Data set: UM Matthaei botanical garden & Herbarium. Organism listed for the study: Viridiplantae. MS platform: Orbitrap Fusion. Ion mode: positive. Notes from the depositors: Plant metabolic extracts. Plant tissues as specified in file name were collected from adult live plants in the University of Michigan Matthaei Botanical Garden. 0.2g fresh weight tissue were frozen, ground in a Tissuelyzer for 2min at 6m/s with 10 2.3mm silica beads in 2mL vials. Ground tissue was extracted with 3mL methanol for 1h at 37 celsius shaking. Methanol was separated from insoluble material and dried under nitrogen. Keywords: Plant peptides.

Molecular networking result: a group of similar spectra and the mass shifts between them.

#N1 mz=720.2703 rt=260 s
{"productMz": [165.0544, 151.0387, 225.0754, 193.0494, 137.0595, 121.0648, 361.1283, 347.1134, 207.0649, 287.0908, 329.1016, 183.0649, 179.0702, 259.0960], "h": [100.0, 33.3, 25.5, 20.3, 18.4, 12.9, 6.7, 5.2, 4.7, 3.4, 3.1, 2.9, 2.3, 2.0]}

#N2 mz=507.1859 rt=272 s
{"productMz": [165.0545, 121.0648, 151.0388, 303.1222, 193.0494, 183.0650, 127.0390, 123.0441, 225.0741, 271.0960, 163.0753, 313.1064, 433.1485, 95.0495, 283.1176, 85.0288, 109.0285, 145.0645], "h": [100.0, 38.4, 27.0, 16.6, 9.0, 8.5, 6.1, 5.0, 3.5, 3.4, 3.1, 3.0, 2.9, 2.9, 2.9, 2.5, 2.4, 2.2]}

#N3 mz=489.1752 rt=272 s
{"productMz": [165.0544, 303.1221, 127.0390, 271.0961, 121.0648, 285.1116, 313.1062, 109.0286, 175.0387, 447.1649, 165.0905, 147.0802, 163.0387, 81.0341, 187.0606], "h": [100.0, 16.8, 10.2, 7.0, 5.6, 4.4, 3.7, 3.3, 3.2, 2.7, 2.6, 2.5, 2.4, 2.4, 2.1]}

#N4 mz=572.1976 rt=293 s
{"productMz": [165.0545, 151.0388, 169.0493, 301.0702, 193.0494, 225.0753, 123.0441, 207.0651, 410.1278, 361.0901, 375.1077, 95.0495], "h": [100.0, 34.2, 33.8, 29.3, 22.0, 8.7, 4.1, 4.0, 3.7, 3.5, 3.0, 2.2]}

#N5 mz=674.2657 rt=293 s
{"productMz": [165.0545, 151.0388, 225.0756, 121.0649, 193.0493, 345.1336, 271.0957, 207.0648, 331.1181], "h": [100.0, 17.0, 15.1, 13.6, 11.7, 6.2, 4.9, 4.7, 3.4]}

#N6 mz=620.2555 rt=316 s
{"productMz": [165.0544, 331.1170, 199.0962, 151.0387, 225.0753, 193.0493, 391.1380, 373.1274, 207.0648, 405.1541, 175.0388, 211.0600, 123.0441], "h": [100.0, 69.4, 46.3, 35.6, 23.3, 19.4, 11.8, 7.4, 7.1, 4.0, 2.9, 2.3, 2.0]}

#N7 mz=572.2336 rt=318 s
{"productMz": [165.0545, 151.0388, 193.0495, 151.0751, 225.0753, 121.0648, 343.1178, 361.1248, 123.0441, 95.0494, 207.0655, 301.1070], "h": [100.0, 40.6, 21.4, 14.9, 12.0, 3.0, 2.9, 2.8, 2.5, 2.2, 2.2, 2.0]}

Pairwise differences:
N5 to N1: +46.0046, +CH2O2
N7 to N1: +148.0367, +C5H8O5
N4 to N1: +148.0727, +C6H12O4
N2 to N5: +167.0798, +C5H13NO5
N6 to N5: +54.0103, +C3H2O
N3 to N2: +18.0107, +H2O

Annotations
N1: Fragment formulas: 225.0754 C11H13O5+, 165.0544 C9H9O3+, 151.0387 C8H7O3+. Neonuezhenide, CC=C1C(OC2OC(CO)C(O)C(O)C2O)OC=C(C(=O)OC)C1CC(=O)OCC1OC(OCCc2ccc(O)c(O)c2)C(O)C(O)C1O or a close isomer (C31H42O18, [M+NH4]+). Class: Prenol lipids.
N5: Fragments: 345.1336 C19H21O6+, 225.0756 C11H13O5+, 193.0493 C10H9O4+, 165.0545 C9H9O3+, 151.0388 C8H7O3+, 121.0649 C8H9O+. Likely formula C30H40O16 ([M+NH4]+, ion C30H44NO16+). Class: Prenol lipids.
N7: Likely formula C26H34O13 ([M+NH4]+, ion C26H38NO13+). Class: Prenol lipids.
N4: Fragments: 165.0545 C9H9O3+, 151.0388 C8H7O3+. Likely formula C25H30O14 ([M+NH4]+, ion C25H34NO14+).
N2: Composition C25H31O11+; not identified further. Class: Prenol lipids.
N6: Likely formula C27H38O15 ([M+NH4]+, ion C27H42NO15+). Class: Prenol lipids.
N3: Composition C25H29O10+; not identified further. Another ion of the same compound would help confirm this.
